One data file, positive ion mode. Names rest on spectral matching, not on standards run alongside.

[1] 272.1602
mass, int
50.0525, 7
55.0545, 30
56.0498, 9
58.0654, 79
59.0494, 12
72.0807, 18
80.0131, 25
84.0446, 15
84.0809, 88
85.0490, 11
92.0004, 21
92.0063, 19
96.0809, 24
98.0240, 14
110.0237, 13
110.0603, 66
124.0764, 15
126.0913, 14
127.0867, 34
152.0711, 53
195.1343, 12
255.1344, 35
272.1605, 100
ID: Tentative composition C12H22N3O4+. (p = 0.76). RT = 2.4 min Energy setting: 53.

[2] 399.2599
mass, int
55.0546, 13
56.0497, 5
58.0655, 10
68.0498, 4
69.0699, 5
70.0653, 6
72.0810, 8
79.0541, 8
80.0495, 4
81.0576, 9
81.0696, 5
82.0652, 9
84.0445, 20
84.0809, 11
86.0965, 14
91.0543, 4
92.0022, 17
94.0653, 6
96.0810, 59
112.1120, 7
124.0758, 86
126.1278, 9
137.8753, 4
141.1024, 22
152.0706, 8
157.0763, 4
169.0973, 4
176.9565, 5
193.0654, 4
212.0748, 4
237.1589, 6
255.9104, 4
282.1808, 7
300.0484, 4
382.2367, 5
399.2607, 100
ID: Ion C19H35N4O5+; neutral C19H34N4O5, RDBE 5; structure open. RT = 2.4 min Energy setting: 53.

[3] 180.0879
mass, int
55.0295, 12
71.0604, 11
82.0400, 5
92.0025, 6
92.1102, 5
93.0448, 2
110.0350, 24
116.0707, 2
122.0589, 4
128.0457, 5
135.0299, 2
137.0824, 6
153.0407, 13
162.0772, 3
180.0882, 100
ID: Ion C7H10N5O+, likely [M+H]+ of C7H9N5O; structure open. Likely class: Imidazopyrimidines. (p = 0.99). RT = 2.5 min Energy setting: 53.
Structure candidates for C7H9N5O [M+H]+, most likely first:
  46% CN(C)c1nc2nc[nH]c2c(=O)[nH]1
  54% none of these

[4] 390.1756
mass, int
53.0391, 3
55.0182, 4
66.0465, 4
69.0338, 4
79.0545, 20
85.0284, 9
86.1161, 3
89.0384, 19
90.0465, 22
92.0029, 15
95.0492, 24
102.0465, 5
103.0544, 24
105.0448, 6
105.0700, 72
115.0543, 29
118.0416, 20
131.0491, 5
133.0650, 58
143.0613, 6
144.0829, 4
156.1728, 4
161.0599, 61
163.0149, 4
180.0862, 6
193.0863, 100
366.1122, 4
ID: C17H24O9, seen as [M+NH4]+. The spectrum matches Syringin, COc1cc(C=CCO)cc(OC)c1OC1OC(CO)C(O)C(O)C1O (MSI level 2). Isomers are not excluded. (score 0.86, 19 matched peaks). RT = 2.5 min Energy setting: 53.

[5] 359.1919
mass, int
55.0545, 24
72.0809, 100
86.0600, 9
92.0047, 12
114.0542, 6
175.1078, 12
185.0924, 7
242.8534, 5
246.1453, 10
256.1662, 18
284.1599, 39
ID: Ion C15H27N4O6+, likely [M+H]+ of C15H26N4O6; structure open. Likely class: Polypeptides. (p = 0.97). RT = 2.5 min Energy setting: 53.
Structure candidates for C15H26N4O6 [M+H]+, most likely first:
  20% CC(=O)NC(C)C(=O)NC(C)C(=O)NC(C(=O)NCC(=O)O)C(C)C (in silico)
  80% none of these

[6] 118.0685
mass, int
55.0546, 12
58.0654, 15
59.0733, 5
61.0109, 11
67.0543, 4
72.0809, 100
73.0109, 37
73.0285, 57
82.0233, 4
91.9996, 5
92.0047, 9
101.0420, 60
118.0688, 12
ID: Ion C5H12NS+, likely [M+H]+ of C5H11NS; structure open. (p = 0.96). RT = 2.6 min Energy setting: 53.

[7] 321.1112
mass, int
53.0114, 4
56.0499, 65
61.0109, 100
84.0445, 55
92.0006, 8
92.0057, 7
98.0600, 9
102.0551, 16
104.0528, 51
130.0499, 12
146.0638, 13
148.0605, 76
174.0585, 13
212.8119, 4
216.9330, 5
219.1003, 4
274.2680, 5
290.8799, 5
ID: Ion C12H21N2O6S+, likely [M+H]+ of C12H20N2O6S; structure open. Likely class: Carboxylic acids and derivatives. (p = 0.98). RT = 2.6 min Energy setting: 53.
Structure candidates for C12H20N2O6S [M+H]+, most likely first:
  23% CSCCC(NC(C)=O)C(=O)NC(CCC(=O)O)C(=O)O (in silico)
  77% none of these

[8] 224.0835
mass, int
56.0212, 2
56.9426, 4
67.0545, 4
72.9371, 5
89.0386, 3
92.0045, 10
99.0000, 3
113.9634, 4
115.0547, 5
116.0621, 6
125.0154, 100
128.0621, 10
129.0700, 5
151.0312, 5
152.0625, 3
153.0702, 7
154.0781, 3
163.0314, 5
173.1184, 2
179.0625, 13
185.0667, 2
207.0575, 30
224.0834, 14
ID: Ion formula C12H15ClNO+; adduct and structure open. Likely class: Benzene and substituted derivatives. (p = 1.00). RT = 2.6 min Energy setting: 53.

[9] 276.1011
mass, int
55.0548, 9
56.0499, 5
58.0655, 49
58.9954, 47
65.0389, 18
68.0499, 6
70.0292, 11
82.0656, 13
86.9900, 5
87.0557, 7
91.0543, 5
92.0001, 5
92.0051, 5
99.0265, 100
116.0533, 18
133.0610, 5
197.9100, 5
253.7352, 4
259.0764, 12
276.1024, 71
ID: Ion C10H18N3O4S+, likely [M+H]+ of C10H17N3O4S; structure open. (p = 0.97). RT = 2.6 min Energy setting: 53.
Structure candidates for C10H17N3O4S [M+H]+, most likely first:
  17% CC1(C)NC(C(=O)NC(CC(N)=O)C(=O)O)CS1 (in silico)
  83% none of these

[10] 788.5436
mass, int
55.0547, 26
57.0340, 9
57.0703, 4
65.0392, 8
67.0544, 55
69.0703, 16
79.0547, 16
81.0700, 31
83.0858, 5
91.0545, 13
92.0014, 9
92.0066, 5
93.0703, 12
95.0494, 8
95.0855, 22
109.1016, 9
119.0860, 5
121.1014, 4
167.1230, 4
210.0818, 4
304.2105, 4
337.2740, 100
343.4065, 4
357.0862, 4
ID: Ion formula C42H79NO10P+; adduct and structure open. Likely class: Glycerophospholipids. (p = 0.99). RT = 2.6 min Energy setting: 53.

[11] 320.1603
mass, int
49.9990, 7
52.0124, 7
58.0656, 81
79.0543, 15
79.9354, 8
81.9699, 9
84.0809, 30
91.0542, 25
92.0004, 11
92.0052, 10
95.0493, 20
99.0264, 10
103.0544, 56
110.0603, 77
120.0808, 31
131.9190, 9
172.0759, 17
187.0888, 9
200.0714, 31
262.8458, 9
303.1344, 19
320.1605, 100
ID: Tentative composition C16H22N3O4+. (p = 0.61). RT = 2.6 min Energy setting: 53.

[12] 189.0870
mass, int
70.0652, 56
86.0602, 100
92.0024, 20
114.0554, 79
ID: Ion C7H13N2O4+, likely [M+H]+ of C7H12N2O4; structure open. (p = 0.99). RT = 2.6 min Energy setting: 53.
Structure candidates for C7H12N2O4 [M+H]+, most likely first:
  16% 2-[[(2R)-2-acetamidopropanoyl]amino]acetic acid, CC(=O)NC(C)C(=O)NCC(=O)O
  84% none of these

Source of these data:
Source: Mus musculus
Acquired on: Thermo Q Exactive Orbitrap
Study design: Tests whether hypothalamic signalling changes the gut environment. Male mice received intracerebroventricular leptin or saline, and duodenal content was profiled by metabolomics four hours later.
Material: duodenum intestinal content
Time: 4 h after injection
Treatment: vehicle (saline)
Sample: chromatography: HILIC; Merck SeQuant ZIC-HILIC (150 x 2.1 mm, 5 µm); treatment group: Vehicle
Title: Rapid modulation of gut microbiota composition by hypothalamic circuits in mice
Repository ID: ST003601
